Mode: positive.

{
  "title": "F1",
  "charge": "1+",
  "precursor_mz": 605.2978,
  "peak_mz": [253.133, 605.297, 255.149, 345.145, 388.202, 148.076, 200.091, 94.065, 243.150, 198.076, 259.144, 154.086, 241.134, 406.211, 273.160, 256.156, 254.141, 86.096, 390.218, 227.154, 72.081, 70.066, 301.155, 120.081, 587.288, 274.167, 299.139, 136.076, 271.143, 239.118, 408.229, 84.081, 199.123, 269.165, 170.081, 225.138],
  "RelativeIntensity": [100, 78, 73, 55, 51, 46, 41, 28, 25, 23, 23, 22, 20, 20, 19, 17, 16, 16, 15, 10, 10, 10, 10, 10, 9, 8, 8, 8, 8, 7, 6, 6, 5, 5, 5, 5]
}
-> Likely formula C33H40N4O7 ([M+H]+, ion C33H41N4O7+). Confidence 0.95. Eluted at 3.2 min.
Peaks: 70.066 C4H8N+; 72.081 C4H10N+; 84.081 C5H10N+; 86.096 C5H12N+; 94.065 C6H8N+; 120.081 C8H10N+; 136.076 C8H10NO+; 148.076 C9H10NO+; 154.086 C8H12NO2+; 170.081 C8H12NO3+; 198.076 C9H12NO4+; 199.123 C13H15N2+; 200.091 C9H14NO4+; 225.138 C15H17N2+; 227.154 C15H19N2+; 239.118 C15H15N2O+; 241.134 C15H17N2O+; 243.150 C15H19N2O+; 253.133 C16H17N2O+; 254.141 C16H18N2O+•; 255.149 C16H19N2O+; 259.144 C15H19N2O2+; 269.165 C17H21N2O+; 271.143 C16H19N2O2+; 273.160 C16H21N2O2+; 299.139 C17H19N2O3+; 301.155 C17H21N2O3+; 345.145 C18H21N2O5+; 388.202 C24H26N3O2+; 390.218 C24H28N3O2+; 408.229 C24H30N3O3+ (loss of C9H11NO4); 587.288 C33H39N4O6+ (loss of H2O); 605.297 precursor

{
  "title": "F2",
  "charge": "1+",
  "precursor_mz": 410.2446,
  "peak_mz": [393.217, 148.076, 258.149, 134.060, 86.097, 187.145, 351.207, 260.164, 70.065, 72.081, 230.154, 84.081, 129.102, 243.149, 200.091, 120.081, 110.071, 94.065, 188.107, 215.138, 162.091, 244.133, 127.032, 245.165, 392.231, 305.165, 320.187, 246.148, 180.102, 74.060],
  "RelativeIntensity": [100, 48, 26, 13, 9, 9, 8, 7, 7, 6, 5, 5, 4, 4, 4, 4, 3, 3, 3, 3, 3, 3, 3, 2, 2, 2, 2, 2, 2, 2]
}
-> Ion C24H32N3O3+; neutral C24H31N3O3, RDBE 11; structure open. Eluted at 3.0 min.
Peaks: 70.065 C4H8N+; 72.081 C4H10N+; 84.081 C5H10N+; 86.097 C5H12N+; 129.102 C6H13N2O+; 134.060 C8H8NO+; 148.076 C9H10NO+; 187.145 C9H19N2O2+; 230.154 C15H20NO+ (loss of C9H12N2O2); 243.149 C15H19N2O+ (loss of C9H13NO2); 258.149 C16H20NO2+ (loss of C8H12N2O); 260.164 C16H22NO2+ (loss of C8H10N2O); 351.207 C22H27N2O2+ (loss of C2H5NO); 393.217 C24H29N2O3+ (loss of NH3)

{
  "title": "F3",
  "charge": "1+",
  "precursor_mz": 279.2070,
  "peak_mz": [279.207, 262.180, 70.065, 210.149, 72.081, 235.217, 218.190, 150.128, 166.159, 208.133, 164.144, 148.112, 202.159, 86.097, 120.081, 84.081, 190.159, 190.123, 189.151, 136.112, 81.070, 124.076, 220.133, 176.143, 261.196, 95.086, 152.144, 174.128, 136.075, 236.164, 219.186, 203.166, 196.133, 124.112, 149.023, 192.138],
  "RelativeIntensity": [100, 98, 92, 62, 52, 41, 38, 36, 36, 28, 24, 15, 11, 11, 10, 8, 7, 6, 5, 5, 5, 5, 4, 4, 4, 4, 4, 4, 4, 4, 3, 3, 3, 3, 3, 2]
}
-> Likely formula C16H26N2O2 ([M+H]+, ion C16H27N2O2+). Confidence 0.73. Eluted at 2.9 min.
Peaks: 70.065 C4H8N+; 72.081 C4H10N+; 81.070 C6H9+ (loss of C10H18N2O2); 84.081 C5H10N+ (loss of C11H17NO2); 86.097 C5H12N+ (loss of C11H15NO2); 120.081 C8H10N+ (loss of C8H17NO2); 124.076 C7H10NO+ (loss of C9H17NO); 136.112 C9H14N+ (loss of C7H13NO2); 148.112 C10H14N+ (loss of C6H13NO2); 150.128 C10H16N+ (loss of C6H11NO2); 164.144 C11H18N+ (loss of C5H9NO2); 166.159 C11H20N+ (loss of C5H7NO2); 176.143 C12H18N+ (loss of C4H9NO2); 190.123 C12H16NO+ (loss of C4H11NO); 190.159 C13H20N+ (loss of C3H7NO2); 202.159 C14H20N+ (loss of C2H7NO2); 208.133 C12H18NO2+ (loss of C4H9N); 210.149 C12H20NO2+ (loss of C4H7N); 218.190 C15H24N+ (loss of CH3NO2); 220.133 C13H18NO2+ (loss of C3H9N); 235.217 C15H27N2+ (loss of CO2); 261.196 C16H25N2O+ (loss of H2O); 262.180 C16H24NO2+ (loss of NH3); 279.207 precursor

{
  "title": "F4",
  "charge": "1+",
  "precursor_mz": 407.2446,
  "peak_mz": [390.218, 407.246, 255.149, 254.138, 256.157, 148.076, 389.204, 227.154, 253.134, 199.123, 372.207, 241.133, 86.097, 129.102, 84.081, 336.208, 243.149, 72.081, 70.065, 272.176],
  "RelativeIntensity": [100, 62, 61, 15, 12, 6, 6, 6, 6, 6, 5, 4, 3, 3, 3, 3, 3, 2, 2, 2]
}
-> Formula C24H30N4O2 ([M+H]+), rings plus double bonds: 12. No structure assigned. Eluted at 3.2 min.
Peaks: 148.076 C9H10NO+; 199.123 C13H15N2+; 227.154 C15H19N2+ (loss of C9H12N2O2); 241.133 C15H17N2O+ (loss of C9H14N2O); 253.134 C16H17N2O+ (loss of C8H14N2O); 255.149 C16H19N2O+ (loss of C8H12N2O); 256.157 C16H20N2O+•; 372.207 C24H26N3O+ (loss of H2O + NH3); 390.218 C24H28N3O2+ (loss of NH3); 407.246 precursor

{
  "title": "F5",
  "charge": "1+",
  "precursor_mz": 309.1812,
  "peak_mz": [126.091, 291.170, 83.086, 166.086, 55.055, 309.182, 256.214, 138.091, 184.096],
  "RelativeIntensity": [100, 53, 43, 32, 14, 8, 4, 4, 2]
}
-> Ion formula probably C16H25N2O4+. Another ion of the same compound would help confirm this. Confidence 0.67. Eluted at 3.1 min.
Peaks: 55.055 C4H7+; 83.086 C6H11+; 126.091 C7H12NO+ (loss of C9H13NO3); 166.086 C9H12NO2+ (loss of C7H13NO2); 291.170 C16H23N2O3+ (loss of H2O); 309.182 precursor

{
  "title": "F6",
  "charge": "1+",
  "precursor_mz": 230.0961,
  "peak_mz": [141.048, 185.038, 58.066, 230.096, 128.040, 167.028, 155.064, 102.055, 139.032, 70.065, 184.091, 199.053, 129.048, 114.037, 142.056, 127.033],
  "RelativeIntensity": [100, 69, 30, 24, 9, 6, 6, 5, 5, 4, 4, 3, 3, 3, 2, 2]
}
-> Ion formula C9H16N3O2S+; adduct and structure open. Confidence 1.00. Eluted at 3.2 min.
Peaks: 58.066 C3H8N+ (loss of C6H8N2O2S); 70.065 C4H8N+ (loss of C5H8N2O2S); 102.055 C4H8NO2+ (loss of C5H8N2S); 139.032 C6H7N2S+ (loss of C3H9NO2); 141.048 C6H9N2S+ (loss of C3H7NO2); 155.064 C7H11N2S+ (loss of C2H5NO2); 167.028 C7H7N2OS+ (loss of C2H9NO); 184.091 C8H14N3S+ (loss of CH2O2); 185.038 C7H9N2O2S+ (loss of C2H7N); 230.096 precursor

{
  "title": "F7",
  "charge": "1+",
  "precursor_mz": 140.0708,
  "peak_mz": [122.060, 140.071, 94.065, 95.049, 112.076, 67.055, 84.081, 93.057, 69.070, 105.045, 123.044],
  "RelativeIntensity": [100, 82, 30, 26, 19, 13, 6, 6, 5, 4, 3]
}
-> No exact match. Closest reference: Loroquine, O=C1CCn2ccc(CO)c21 ([M+H]+ 152.0706), shifted by -12.0000 (-C). So [M+H]+ of C7H9NO2. Treat the relationship as a lead only. Eluted at 2.8 min.
Peaks: 67.055 C5H7+ (loss of C2H3NO2); 84.081 C5H10N+ (loss of C2O2); 94.065 C6H8N+ (loss of CH2O2); 95.049 C6H7O+ (loss of CH3NO); 112.076 C6H10NO+ (loss of CO); 122.060 C7H8NO+ (loss of H2O); 140.071 precursor

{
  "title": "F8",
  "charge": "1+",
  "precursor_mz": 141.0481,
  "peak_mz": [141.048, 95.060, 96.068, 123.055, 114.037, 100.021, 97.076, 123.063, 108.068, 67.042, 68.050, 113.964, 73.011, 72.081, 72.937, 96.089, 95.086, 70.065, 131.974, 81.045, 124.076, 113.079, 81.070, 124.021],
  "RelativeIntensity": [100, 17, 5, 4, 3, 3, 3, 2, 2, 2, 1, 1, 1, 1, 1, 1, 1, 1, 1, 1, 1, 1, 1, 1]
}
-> Ion formula probably C6H9N2S+. May be an in-source fragment. Confidence 0.67. Eluted at 3.0 min.
Peaks: 68.050 C4H6N+ (loss of C2H3NS); 73.011 C3H5S+ (loss of C3H4N2); 95.060 C5H7N2+ (loss of CH2S); 97.076 C5H9N2+ (loss of CS); 100.021 C4H6NS+ (loss of C2H3N); 108.068 C6H8N2+•; 114.037 C5H8NS+ (loss of HCN); 141.048 precursor

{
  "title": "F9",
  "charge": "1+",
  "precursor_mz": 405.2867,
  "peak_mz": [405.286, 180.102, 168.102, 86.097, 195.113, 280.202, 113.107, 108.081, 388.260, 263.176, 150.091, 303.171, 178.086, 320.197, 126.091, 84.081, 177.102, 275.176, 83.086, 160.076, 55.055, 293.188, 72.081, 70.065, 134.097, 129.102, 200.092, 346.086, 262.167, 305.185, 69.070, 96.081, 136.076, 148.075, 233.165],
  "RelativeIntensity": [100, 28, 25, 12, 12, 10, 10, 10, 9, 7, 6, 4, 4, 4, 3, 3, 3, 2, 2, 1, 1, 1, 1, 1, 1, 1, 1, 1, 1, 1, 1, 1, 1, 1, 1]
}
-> Ion formula probably C22H37N4O3+. Confidence 0.78. Eluted at 2.8 min.
Peaks: 55.055 C4H7+; 83.086 C6H11+; 84.081 C5H10N+; 86.097 C5H12N+; 108.081 C7H10N+; 113.107 C6H13N2+; 126.091 C7H12NO+; 150.091 C9H12NO+; 160.076 C10H10NO+; 168.102 C9H14NO2+; 177.102 C10H13N2O+; 178.086 C10H12NO2+; 180.102 C10H14NO2+; 195.113 C10H15N2O2+; 263.176 C15H23N2O2+ (loss of C7H14N2O); 275.176 C16H23N2O2+ (loss of C6H14N2O); 280.202 C15H26N3O2+ (loss of C7H11NO); 303.171 C17H23N2O3+ (loss of C5H14N2); 320.197 C17H26N3O3+ (loss of C5H11N); 388.260 C22H34N3O3+ (loss of NH3); 405.286 precursor

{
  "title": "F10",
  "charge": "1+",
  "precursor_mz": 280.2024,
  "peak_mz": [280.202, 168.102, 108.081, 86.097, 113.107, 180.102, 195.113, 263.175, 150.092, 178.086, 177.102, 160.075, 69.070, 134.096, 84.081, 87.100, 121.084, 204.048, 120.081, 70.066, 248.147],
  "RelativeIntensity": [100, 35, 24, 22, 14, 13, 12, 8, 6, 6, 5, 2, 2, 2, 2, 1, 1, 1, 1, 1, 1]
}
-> The ion is best explained as C15H26N3O2+. Eluted at 2.8 min.
Peaks: 69.070 C5H9+; 84.081 C5H10N+ (loss of C10H16N2O2); 86.097 C5H12N+ (loss of C10H14N2O2); 108.081 C7H10N+ (loss of C8H16N2O2); 113.107 C6H13N2+ (loss of C9H13NO2); 134.096 C9H12N+ (loss of C6H14N2O2); 150.092 C9H12NO+ (loss of C6H14N2O); 168.102 C9H14NO2+ (loss of C6H12N2); 177.102 C10H13N2O+ (loss of C5H13NO); 178.086 C10H12NO2+ (loss of C5H14N2); 180.102 C10H14NO2+ (loss of C5H12N2); 195.113 C10H15N2O2+ (loss of C5H11N); 263.175 C15H23N2O2+ (loss of NH3); 280.202 precursor

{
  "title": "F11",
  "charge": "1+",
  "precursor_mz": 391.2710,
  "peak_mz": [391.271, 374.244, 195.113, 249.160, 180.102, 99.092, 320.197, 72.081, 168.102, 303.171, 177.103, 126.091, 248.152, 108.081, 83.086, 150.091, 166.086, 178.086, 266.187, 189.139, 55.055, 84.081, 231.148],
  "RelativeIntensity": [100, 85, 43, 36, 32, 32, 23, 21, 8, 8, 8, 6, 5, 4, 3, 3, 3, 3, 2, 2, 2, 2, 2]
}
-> Formula only (level 4): C21H34N4O3, [M+H]+. Eluted at 2.7 min.
Peaks: 72.081 C4H10N+; 99.092 C5H11N2+; 108.081 C7H10N+; 126.091 C7H12NO+; 168.102 C9H14NO2+; 177.103 C10H13N2O+; 180.102 C10H14NO2+; 195.113 C10H15N2O2+ (loss of C11H20N2O); 249.160 C14H21N2O2+ (loss of C7H14N2O); 303.171 C17H23N2O3+ (loss of C4H12N2); 320.197 C17H26N3O3+ (loss of C4H9N); 374.244 C21H32N3O3+ (loss of NH3); 391.271 precursor

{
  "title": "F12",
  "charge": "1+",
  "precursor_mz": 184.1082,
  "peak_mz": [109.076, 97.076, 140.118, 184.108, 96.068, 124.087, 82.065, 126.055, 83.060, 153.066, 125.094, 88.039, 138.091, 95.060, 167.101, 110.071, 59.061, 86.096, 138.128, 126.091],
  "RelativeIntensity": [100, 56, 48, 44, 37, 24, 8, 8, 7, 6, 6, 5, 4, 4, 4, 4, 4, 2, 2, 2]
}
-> Level 3: related to the [M+H]+ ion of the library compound, CCNC(Cc1cncn1C)C(=O)O, with -CH2 (-14.0157 Da). So [M+H]+ of C8H13N3O2. Reads as one CH2 fewer (demethylated form or lower homolog). Treat the relationship as a lead only. Eluted at 3.0 min.
Peaks: 83.060 C4H7N2+ (loss of C4H7NO2); 88.039 C3H6NO2+ (loss of C5H8N2); 95.060 C5H7N2+ (loss of C3H7NO2); 97.076 C5H9N2+ (loss of C3H5NO2); 109.076 C6H9N2+ (loss of C2H5NO2); 110.071 C5H8N3+ (loss of C3H6O2); 124.087 C6H10N3+ (loss of C2H4O2); 140.118 C7H14N3+ (loss of CO2); 153.066 C7H9N2O2+ (loss of CH5N); 184.108 precursor

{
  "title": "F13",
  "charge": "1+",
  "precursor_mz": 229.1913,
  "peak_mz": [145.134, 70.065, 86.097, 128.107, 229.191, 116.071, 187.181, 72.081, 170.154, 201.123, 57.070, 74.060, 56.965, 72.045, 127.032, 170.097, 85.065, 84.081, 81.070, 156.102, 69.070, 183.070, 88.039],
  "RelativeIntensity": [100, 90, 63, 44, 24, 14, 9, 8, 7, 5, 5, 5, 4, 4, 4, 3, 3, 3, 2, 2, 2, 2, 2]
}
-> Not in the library, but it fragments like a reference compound (CCC(=O)NCCCCCNC(C)=O) offset by +28.0313 = +C2H4. Likely C12H24N2O2, observed as [M+H]+. The scaffold is a hypothesis. Eluted at 2.9 min.
Peaks: 69.070 C5H9+ (loss of C7H16N2O2); 70.065 C4H8N+ (loss of C8H17NO2); 72.045 C3H6NO+ (loss of C9H19NO); 72.081 C4H10N+ (loss of C8H15NO2); 74.060 C3H8NO+ (loss of C9H17NO); 84.081 C5H10N+ (loss of C7H15NO2); 85.065 C5H9O+ (loss of C7H16N2O); 86.097 C5H12N+ (loss of C7H13NO2); 116.071 C5H10NO2+ (loss of C7H15N); 128.107 C7H14NO+ (loss of C5H11NO); 145.134 C7H17N2O+ (loss of C5H8O); 170.154 C10H20NO+ (loss of C2H5NO); 187.181 C10H23N2O+ (loss of C2H2O); 229.191 precursor

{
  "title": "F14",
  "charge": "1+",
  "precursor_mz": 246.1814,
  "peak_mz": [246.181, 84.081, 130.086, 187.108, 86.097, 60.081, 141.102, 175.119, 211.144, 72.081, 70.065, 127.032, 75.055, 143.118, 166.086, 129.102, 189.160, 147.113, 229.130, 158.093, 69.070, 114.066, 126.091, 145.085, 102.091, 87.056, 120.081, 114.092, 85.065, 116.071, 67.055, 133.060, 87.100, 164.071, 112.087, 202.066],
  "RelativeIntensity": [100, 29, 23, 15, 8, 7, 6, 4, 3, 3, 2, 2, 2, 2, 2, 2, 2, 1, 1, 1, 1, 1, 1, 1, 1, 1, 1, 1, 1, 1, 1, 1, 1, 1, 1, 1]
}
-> Ion formula C11H24N3O3+; adduct and structure open. Likely class: Carboxylic acids and derivatives. Confidence 1.00. Eluted at 2.9 min.
Peaks: 60.081 C3H10N+ (loss of C8H14N2O3); 69.070 C5H9+ (loss of C6H15N3O3); 70.065 C4H8N+ (loss of C7H16N2O3); 72.081 C4H10N+ (loss of C7H14N2O3); 75.055 C2H7N2O+ (loss of C9H17NO2); 84.081 C5H10N+ (loss of C6H14N2O3); 86.097 C5H12N+ (loss of C6H12N2O3); 129.102 C6H13N2O+ (loss of C5H11NO2); 130.086 C6H12NO2+ (loss of C5H12N2O); 141.102 C7H13N2O+ (loss of C4H11NO2); 143.118 C7H15N2O+ (loss of C4H9NO2); 147.113 C6H15N2O2+ (loss of C5H9NO); 158.093 C6H12N3O2+ (loss of C5H12O); 187.108 C8H15N2O3+ (loss of C3H9N); 189.160 C9H21N2O2+ (loss of C2H3NO); 211.144 C11H19N2O2+ (loss of H2O + NH3); 246.181 precursor
Structure candidates for C11H24N3O3 [M]+, most likely first: C[N+](C)(C)CC(=O)NCCCCC(N)C(=O)O 0.28; C[N+](C)(C)CC(=O)NC(CCCCN)C(=O)O (in silico) 0.07; none of these 0.65

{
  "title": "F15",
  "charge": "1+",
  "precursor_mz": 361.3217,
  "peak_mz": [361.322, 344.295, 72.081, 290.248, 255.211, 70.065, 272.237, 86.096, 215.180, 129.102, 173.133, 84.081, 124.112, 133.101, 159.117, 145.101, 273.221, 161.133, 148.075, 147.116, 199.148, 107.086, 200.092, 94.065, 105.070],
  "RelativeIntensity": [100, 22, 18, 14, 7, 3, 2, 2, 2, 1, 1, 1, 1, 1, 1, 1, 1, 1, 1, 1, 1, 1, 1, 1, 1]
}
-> Ion formula C23H41N2O+; adduct and structure open. Confidence 1.00. Eluted at 3.1 min.
Peaks: 70.065 C4H8N+; 72.081 C4H10N+; 84.081 C5H10N+; 86.096 C5H12N+; 124.112 C8H14N+; 129.102 C6H13N2O+; 133.101 C10H13+; 145.101 C11H13+; 159.117 C12H15+; 173.133 C13H17+ (loss of C10H24N2O); 215.180 C16H23+ (loss of C7H18N2O); 272.237 C19H30N+ (loss of C4H11NO); 290.248 C19H32NO+ (loss of C4H9N); 344.295 C23H38NO+ (loss of NH3); 361.322 precursor

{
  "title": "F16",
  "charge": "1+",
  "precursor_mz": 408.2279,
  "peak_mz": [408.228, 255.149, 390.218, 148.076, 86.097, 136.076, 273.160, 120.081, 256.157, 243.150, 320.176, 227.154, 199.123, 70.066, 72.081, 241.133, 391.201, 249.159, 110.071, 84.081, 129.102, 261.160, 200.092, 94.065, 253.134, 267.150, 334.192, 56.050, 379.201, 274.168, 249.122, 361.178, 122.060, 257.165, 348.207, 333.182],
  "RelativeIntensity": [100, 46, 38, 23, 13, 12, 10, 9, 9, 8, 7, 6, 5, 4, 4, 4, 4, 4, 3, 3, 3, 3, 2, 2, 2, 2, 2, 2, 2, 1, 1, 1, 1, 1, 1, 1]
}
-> Likely formula C24H29N3O3 ([M+H]+, ion C24H30N3O3+). Confidence 0.77. Eluted at 3.1 min.
Peaks: 70.066 C4H8N+; 72.081 C4H10N+; 84.081 C5H10N+; 86.097 C5H12N+; 94.065 C6H8N+; 110.071 C5H8N3+; 120.081 C8H10N+; 129.102 C6H13N2O+; 136.076 C8H10NO+; 148.076 C9H10NO+; 199.123 C13H15N2+; 227.154 C15H19N2+ (loss of C9H11NO3); 241.133 C15H17N2O+ (loss of C9H13NO2); 243.150 C15H19N2O+ (loss of C9H11NO2); 249.159 C14H21N2O2+ (loss of C10H9NO); 253.134 C16H17N2O+ (loss of C8H13NO2); 255.149 C16H19N2O+ (loss of C8H11NO2); 256.157 C16H20N2O+•; 261.160 C15H21N2O2+ (loss of C9H9NO); 273.160 C16H21N2O2+ (loss of C8H9NO); 320.176 C20H22N3O+ (loss of C4H8O2); 390.218 C24H28N3O2+ (loss of H2O); 391.201 C24H27N2O3+ (loss of NH3); 408.228 precursor

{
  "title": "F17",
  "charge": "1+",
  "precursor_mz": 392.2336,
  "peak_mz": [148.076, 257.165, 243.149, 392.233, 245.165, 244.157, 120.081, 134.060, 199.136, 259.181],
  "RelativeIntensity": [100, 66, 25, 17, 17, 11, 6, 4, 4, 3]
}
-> Formula only (level 4): ion C24H30N3O2+; adduct uncertain. Eluted at 3.1 min.
Peaks: 120.081 C8H10N+; 134.060 C8H8NO+; 148.076 C9H10NO+; 243.149 C15H19N2O+ (loss of C9H11NO); 244.157 C15H20N2O+•; 245.165 C15H21N2O+ (loss of C9H9NO); 257.165 C16H21N2O+ (loss of C8H9NO); 392.233 precursor

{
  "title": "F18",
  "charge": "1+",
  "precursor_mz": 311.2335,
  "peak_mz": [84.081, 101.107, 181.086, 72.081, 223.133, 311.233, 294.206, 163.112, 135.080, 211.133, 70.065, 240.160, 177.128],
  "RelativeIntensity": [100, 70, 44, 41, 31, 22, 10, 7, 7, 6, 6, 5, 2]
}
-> Ion C17H31N2O3+; neutral C17H30N2O3, RDBE 4; structure open. Eluted at 2.7 min.
Peaks: 70.065 C4H8N+; 72.081 C4H10N+; 84.081 C5H10N+; 101.107 C5H13N2+; 135.080 C9H11O+ (loss of C8H20N2O2); 163.112 C11H15O+ (loss of C6H16N2O2); 181.086 C10H13O3+ (loss of C7H18N2); 211.133 C12H19O3+ (loss of C5H12N2); 223.133 C13H19O3+ (loss of C4H12N2); 240.160 C13H22NO3+ (loss of C4H9N); 294.206 C17H28NO3+ (loss of NH3); 311.233 precursor

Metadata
Source given for the study: environmental samples
Acquired on: Q Exactive
Preparation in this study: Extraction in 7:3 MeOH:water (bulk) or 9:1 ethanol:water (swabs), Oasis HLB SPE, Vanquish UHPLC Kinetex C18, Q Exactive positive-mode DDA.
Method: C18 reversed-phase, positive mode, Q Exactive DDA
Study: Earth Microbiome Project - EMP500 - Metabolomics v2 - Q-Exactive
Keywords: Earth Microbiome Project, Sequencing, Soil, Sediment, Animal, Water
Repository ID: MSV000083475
